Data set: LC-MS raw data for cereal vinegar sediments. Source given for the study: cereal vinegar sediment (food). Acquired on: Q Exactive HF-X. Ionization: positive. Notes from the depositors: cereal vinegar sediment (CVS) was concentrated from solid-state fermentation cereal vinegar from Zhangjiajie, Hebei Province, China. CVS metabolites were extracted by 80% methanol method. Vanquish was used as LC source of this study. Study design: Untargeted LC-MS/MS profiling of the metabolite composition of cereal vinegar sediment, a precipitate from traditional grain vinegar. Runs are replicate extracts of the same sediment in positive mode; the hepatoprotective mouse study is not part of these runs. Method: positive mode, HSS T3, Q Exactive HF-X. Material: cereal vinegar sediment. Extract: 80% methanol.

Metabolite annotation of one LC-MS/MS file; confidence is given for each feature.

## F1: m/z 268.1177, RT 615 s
(81.034 2025) "C5H5O+"; (86.097 3203) "C5H12N+"; (128.107 9999) "C7H14NO+"; (136.062 1184); (137.097 2534) "C9H13O+"; (142.123 5727); (194.118 9740) "C11H16NO2+"; (196.117 3728); (205.098 3762); (222.114 1772) "C12H16NO3+"; (222.150 2663); (223.108 3005); (227.176 2917); (241.192 1421); (245.099 1318); (250.145 1272); (251.104 1477); (263.108 1271).
Assignment: The ion is C13H18NO5+. (p = 0.96)

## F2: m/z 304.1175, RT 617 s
(186.129 430) "C13H16N+"; (188.108 5039) "C12H14NO+"; (214.123 3862) "C14H16NO+"; (216.102 420); (240.103 9506) "C15H14NO2+"; (241.106 516); (244.098 4751) "C14H14NO3+"; (258.113 9999) "C15H16NO3+"; (259.117 468); (268.098 546) "C16H14NO3+"; (286.108 3750) "C16H16NO4+"; (304.119 1435) "precursor".
Assignment: Likely formula C16H17NO5 ([M+H]+, ion C16H18NO5+). (p = 0.75)

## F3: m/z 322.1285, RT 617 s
(57.071 1847) "C4H9+"; (81.034 787) "C5H5O+"; (86.097 1009) "C5H12N+"; (95.050 1064) "C6H7O+"; (120.081 1213) "C8H10N+"; (121.085 893); (128.107 1516) "C7H14NO+"; (129.112 1005); (149.096 2966) "C10H13O+"; (167.091 984); (175.076 1210) "C11H11O2+"; (192.102 9999) "C11H14NO2+"; (220.097 3278) "C12H14NO3+"; (221.081 2734) "C12H13O4+"; (238.107 1043); (259.086 1373); (262.108 739) "C14H16NO4+"; (291.066 6469).
Assignment: Likely formula C16H19NO6 ([M+H]+, ion C16H20NO6+). (p = 0.91)

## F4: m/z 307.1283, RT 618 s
(69.071 2456) "C5H9+"; (81.071 3454) "C6H9+"; (83.050 1699) "C5H7O+"; (86.097 6943) "C5H12N+"; (93.070 1864) "C7H9+"; (95.050 2697) "C6H7O+"; (95.086 3764) "C7H11+"; (109.102 2793) "C8H13+"; (120.081 9999) "C8H10N+"; (121.101 1987) "C9H13+"; (123.117 2517) "C9H15+"; (127.076 4802) "C7H11O2+"; (132.102 2534) "C6H14NO2+"; (137.133 1658); (141.091 1490) "C8H13O2+"; (166.087 4655) "C9H12NO2+"; (182.118 1581) "C10H16NO2+"; (261.121 1665).
Assignment: Ion formula probably C15H19N2O5+. Another ion of the same compound would help confirm this. (p = 0.67)

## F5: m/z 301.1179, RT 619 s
(72.082 1153) "C4H10N+"; (81.034 172) "C5H5O+"; (86.097 726); (117.070 162); (118.087 665); (132.102 258); (142.087 164); (149.060 168) "C9H9O2+"; (156.102 427); (173.061 310) "C11H9O2+"; (222.077 501) "C11H12NO4+"; (227.128 388); (241.085 642); (253.154 184); (255.113 4130) "C15H15N2O2+"; (257.129 1319) "C15H17N2O2+"; (269.082 281); (301.120 9999) "precursor".
Assignment: The ion is C16H17N2O4+. (p = 0.99)

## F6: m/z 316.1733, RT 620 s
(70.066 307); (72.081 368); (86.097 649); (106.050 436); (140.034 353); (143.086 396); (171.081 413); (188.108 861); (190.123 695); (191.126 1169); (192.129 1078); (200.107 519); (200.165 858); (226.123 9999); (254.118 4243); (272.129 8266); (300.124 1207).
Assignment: Unknown.

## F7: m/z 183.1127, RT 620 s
(113.964 391); (123.092 877) "C7H11N2+"; (135.092 1152) "C8H11N2+"; (139.087 377) "C7H11N2O+"; (141.959 268); (165.103 7050) "C9H13N2O+"; (183.113 9999) "precursor".
Assignment: The ion is C9H15N2O2+. (p = 0.99)

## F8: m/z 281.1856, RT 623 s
(70.066 548) "C4H8N+"; (110.084 347); (123.092 638) "C7H11N2+"; (135.092 714) "C8H11N2+"; (149.108 593) "C9H13N2+"; (156.139 2995) "C9H18NO+"; (161.108 1544) "C10H13N2+"; (166.123 586) "C10H16NO+"; (177.103 3501) "C10H13N2O+"; (179.118 1074) "C10H15N2O+"; (195.113 9374) "C10H15N2O2+"; (197.129 363); (235.111 370); (235.147 316); (237.124 400) "C12H17N2O3+"; (240.065 492); (266.164 639); (281.188 9999) "precursor".
Assignment: The ion is C15H25N2O3+. (p = 0.96)

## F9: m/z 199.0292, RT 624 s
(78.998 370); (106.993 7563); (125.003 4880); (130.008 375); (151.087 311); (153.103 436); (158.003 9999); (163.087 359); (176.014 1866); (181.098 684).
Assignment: Unassigned.

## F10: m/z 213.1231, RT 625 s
(61.029 189) "C2H5O2+"; (70.066 172); (72.082 250) "C4H10N+"; (86.097 193) "C5H12N+"; (123.092 163); (135.092 2420) "C8H11N2+"; (147.092 177); (149.108 796) "C9H13N2+"; (151.087 319) "C8H11N2O+"; (159.093 150); (165.103 313) "C9H13N2O+"; (177.103 4587) "C10H13N2O+"; (185.165 151); (195.113 3908) "C10H15N2O2+"; (213.124 9999) "precursor".
Assignment: Likely formula C10H16N2O3 ([M+H]+, ion C10H17N2O3+). Class: Diazines. (p = 0.99).
Ranked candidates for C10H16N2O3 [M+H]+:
  Cc1cnc(C)c(CC(O)C(O)CO)n1 (in silico), p=0.08
  4-(5,6-dimethylpyrazin-2-yl)butane-1,2,3-triol, Cc1ncc(CC(O)C(O)CO)nc1C, p=0.07
  Cc1cnc(CC(O)C(O)CO)c(C)n1 (in silico), p=0.04
  something else, p=0.81

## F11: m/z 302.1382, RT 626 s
(81.034 1977) "C5H5O+"; (194.082 1374) "C10H12NO3+"; (204.066 1133) "C11H10NO3+"; (222.077 9999) "C11H12NO4+"; (223.080 500); (243.004 374); (256.135 400); (260.129 524) "C15H18NO3+"; (274.145 409) "C16H20NO3+"; (275.118 851); (284.093 415).
Assignment: The ion is C17H20NO4+. (p = 0.99)

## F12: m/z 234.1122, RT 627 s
(69.070 497) "C5H9+"; (81.034 468) "C5H5O+"; (86.097 3069) "C5H12N+"; (120.082 837) "C8H10N+"; (121.065 627) "C8H9O+"; (135.044 1188) "C8H7O2+"; (138.092 2164) "C8H12NO+"; (164.071 421) "C9H10NO2+"; (173.060 824) "C11H9O2+"; (176.014 560); (188.107 754) "C12H14NO+"; (189.056 502) "C11H9O3+"; (192.103 486) "C11H14NO2+"; (206.118 621) "C12H16NO2+"; (216.103 2553) "C13H14NO2+"; (216.124 442); (217.050 603); (234.113 9999) "precursor".
Assignment: The ion is C13H16NO3+. (p = 0.99)

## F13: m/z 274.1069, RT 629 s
(81.034 1357) "C5H5O+"; (158.060 5288) "C10H8NO+"; (164.107 347); (172.077 798) "C11H10NO+"; (182.097 556) "C13H12N+"; (186.055 7480) "C11H8NO2+"; (186.092 963) "C12H12NO+"; (196.076 1013) "C13H10NO+"; (206.082 503) "C11H12NO3+"; (210.092 1205) "C14H12NO+"; (214.087 1907) "C13H12NO2+"; (228.103 2483) "C14H14NO2+"; (232.097 334); (238.087 4072) "C15H12NO2+"; (246.114 413) "C14H16NO3+"; (256.097 9999) "C15H14NO3+"; (257.100 357); (274.108 7929) "precursor".
Assignment: The ion is C15H16NO4+. (p = 1.00)

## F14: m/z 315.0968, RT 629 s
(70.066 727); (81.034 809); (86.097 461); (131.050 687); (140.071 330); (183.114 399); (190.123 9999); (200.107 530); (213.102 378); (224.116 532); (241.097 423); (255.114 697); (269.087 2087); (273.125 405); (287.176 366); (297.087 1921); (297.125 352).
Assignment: No annotation.

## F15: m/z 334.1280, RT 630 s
(81.034 1152) "C5H5O+"; (158.061 2115) "C10H8NO+"; (163.076 980) "C10H11O2+"; (172.076 372); (186.055 9999) "C11H8NO2+"; (186.090 446); (187.058 417); (196.076 520) "C13H10NO+"; (210.091 394); (214.087 1083) "C13H12NO2+"; (228.102 805) "C14H14NO2+"; (238.087 1620) "C15H12NO2+"; (256.097 3376) "C15H14NO3+"; (274.108 478) "C15H16NO4+"; (288.124 567) "C16H18NO4+"; (288.159 364); (316.117 369); (316.228 640).
Assignment: The ion is C17H20NO6+. (p = 0.97)

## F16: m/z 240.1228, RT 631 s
(60.045 180); (69.071 715) "C5H9+"; (73.065 180); (81.034 203); (97.065 352) "C6H9O+"; (126.056 5825) "C6H8NO2+"; (137.096 177); (140.035 195); (162.091 245) "C10H12NO+"; (166.051 224); (194.118 3930) "C11H16NO2+"; (212.108 207); (216.992 201); (222.113 5400) "C12H16NO3+"; (223.114 177); (240.124 9999) "precursor".
Assignment: Likely formula C12H17NO4 ([M+H]+, ion C12H18NO4+). (p = 0.91)

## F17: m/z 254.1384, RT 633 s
(88.076 451) "C4H10NO+"; (135.092 220); (140.034 283) "C6H6NO3+"; (149.059 184); (166.087 188); (168.103 5869) "C9H14NO2+"; (169.106 194); (176.107 240) "C11H14NO+"; (177.103 1476); (195.113 932); (198.092 180); (208.133 294); (210.169 339); (213.124 255); (227.070 179); (236.129 3029) "C13H18NO3+"; (237.124 1012); (254.139 9999) "precursor".
Assignment: The ion is C13H20NO4+. (p = 0.91)

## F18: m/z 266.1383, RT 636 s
(81.034 629) "C5H5O+"; (95.014 420) "C5H3O2+"; (100.076 625) "C5H10NO+"; (121.029 662) "C7H5O2+"; (149.060 409) "C9H9O2+"; (154.051 550) "C7H8NO3+"; (163.076 9999) "C10H11O2+"; (164.079 455); (178.087 877) "C10H12NO2+"; (220.097 431) "C12H14NO3+"; (220.135 704) "C13H18NO2+"; (220.170 446); (221.130 717); (238.087 515); (239.176 416); (248.131 450); (248.165 440); (266.139 1017) "precursor".
Assignment: The ion is C14H20NO4+. (p = 0.99)

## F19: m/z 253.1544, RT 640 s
(69.071 413) "C5H9+"; (88.076 300) "C4H10NO+"; (95.086 312) "C7H11+"; (97.065 358) "C6H9O+"; (139.087 841) "C7H11N2O+"; (140.035 269) "C6H6NO3+"; (151.087 277) "C8H11N2O+"; (165.102 706) "C9H13N2O+"; (168.103 4025) "C9H14NO2+"; (181.098 536) "C9H13N2O2+"; (205.050 346); (207.151 347) "C12H19N2O+"; (211.074 281); (225.092 293); (236.105 262); (236.129 2101) "C13H18NO3+"; (249.091 327); (253.155 9999) "precursor".
Assignment: The ion is C13H21N2O3+. (p = 0.93)

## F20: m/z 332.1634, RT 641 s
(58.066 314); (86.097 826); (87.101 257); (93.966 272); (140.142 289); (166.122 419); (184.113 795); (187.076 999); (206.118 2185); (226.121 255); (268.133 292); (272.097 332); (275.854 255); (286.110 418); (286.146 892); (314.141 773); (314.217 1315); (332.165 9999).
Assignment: No annotation.

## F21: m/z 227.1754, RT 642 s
(70.066 625) "C4H8N+"; (81.034 2074) "C5H5O+"; (86.097 9999) "C5H12N+"; (114.092 822) "C6H12NO+"; (154.160 1831) "C10H20N+"; (156.102 5908) "C8H14NO2+"; (163.941 742); (170.097 565); (171.081 2810); (181.065 569); (181.143 1627); (182.097 1027); (182.155 2435) "C11H20NO+"; (199.020 609); (199.076 1649); (199.181 2364) "C11H23N2O+"; (209.094 626); (227.176 6293) "precursor".
Assignment: Likely formula C12H22N2O2 ([M+H]+, ion C12H23N2O2+). Class: Carboxylic acids and derivatives. (p = 0.90)

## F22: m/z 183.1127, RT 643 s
(113.964 488); (123.092 826) "C7H11N2+"; (135.092 1227) "C8H11N2+"; (139.087 360) "C7H11N2O+"; (141.959 296); (165.103 7226) "C9H13N2O+"; (183.113 9999) "precursor".
Assignment: The ion is C9H15N2O2+. (p = 0.99)

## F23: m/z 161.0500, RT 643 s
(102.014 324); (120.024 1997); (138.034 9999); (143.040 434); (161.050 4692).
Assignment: No confident match or formula.

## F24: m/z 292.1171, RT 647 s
(81.034 768) "C5H5O+"; (95.086 812) "C7H11+"; (122.097 1650) "C8H12N+"; (125.024 7670) "C6H5O3+"; (158.061 1412) "C10H8NO+"; (163.076 1981) "C10H11O2+"; (168.103 1221) "C9H14NO2+"; (177.056 3115) "C10H9O3+"; (186.055 2118) "C11H8NO2+"; (186.092 953) "C12H12NO+"; (214.087 4096) "C13H12NO2+"; (246.113 9999) "C14H16NO3+"; (246.142 838); (247.117 1120); (256.097 3095) "C15H14NO3+"; (274.108 1802) "C15H16NO4+"; (274.143 914); (292.119 2060) "precursor".
Assignment: Likely formula C15H17NO5 ([M+H]+, ion C15H18NO5+). (p = 0.84)

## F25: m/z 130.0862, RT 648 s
(60.987 362); (78.998 3188); (84.045 9999) "C4H6NO+"; (84.082 2099) "C5H10N+"; (97.008 4716); (102.014 665); (120.024 1775); (130.087 1420) "precursor".
Assignment: The ion is C6H12NO2+. May be an in-source fragment. (p = 0.93)

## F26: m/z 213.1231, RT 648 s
(61.029 179); (72.082 241) "C4H10N+"; (86.097 157); (123.092 147); (135.092 2376) "C8H11N2+"; (147.092 199) "C9H11N2+"; (149.108 795) "C9H13N2+"; (151.087 365) "C8H11N2O+"; (159.093 171); (165.103 332) "C9H13N2O+"; (177.103 4716) "C10H13N2O+"; (185.166 144); (195.069 180); (195.113 3999) "C10H15N2O2+"; (213.124 9999) "precursor".
Assignment: The ion is C10H17N2O3+. Class: Diazines. (p = 1.00)

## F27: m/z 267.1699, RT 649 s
(123.092 398); (135.092 688) "C8H11N2+"; (149.108 518) "C9H13N2+"; (151.087 337); (177.103 3413) "C10H13N2O+"; (195.113 9999) "C10H15N2O2+"; (267.171 4545) "precursor".
Assignment: The ion is C14H23N2O3+. (p = 0.99)

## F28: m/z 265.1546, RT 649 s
(72.082 5117) "C4H10N+"; (81.034 1222) "C5H5O+"; (81.070 1206) "C6H9+"; (137.108 4660) "C8H13N2+"; (145.065 1446) "C10H9O+"; (173.060 7494) "C11H9O2+"; (182.902 1133); (190.062 2273); (194.081 1770) "C10H12NO3+"; (203.071 1243); (205.050 1032); (205.086 4755) "C12H13O3+"; (217.086 3610); (219.150 912) "C13H19N2O+"; (220.135 2274); (238.095 1104); (248.127 1032); (265.156 9999) "precursor".
Assignment: The ion is C14H21N2O3+. (p = 0.96)

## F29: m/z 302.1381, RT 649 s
(86.097 1081) "C5H12N+"; (109.029 1431) "C6H5O2+"; (171.081 840) "C12H11O+"; (180.103 1197) "C10H14NO2+"; (188.107 1936) "C12H14NO+"; (191.070 1044); (228.103 1205) "C14H14NO2+"; (234.077 1202) "C12H12NO4+"; (238.087 1659) "C15H12NO2+"; (246.076 911) "C13H12NO4+"; (246.169 1251); (256.097 1920) "C15H14NO3+"; (256.133 1687); (260.128 1081); (284.092 1543); (284.130 1632) "C17H18NO3+"; (285.077 1355); (302.141 9999) "precursor".
Assignment: The ion is C17H20NO4+. (p = 0.99)
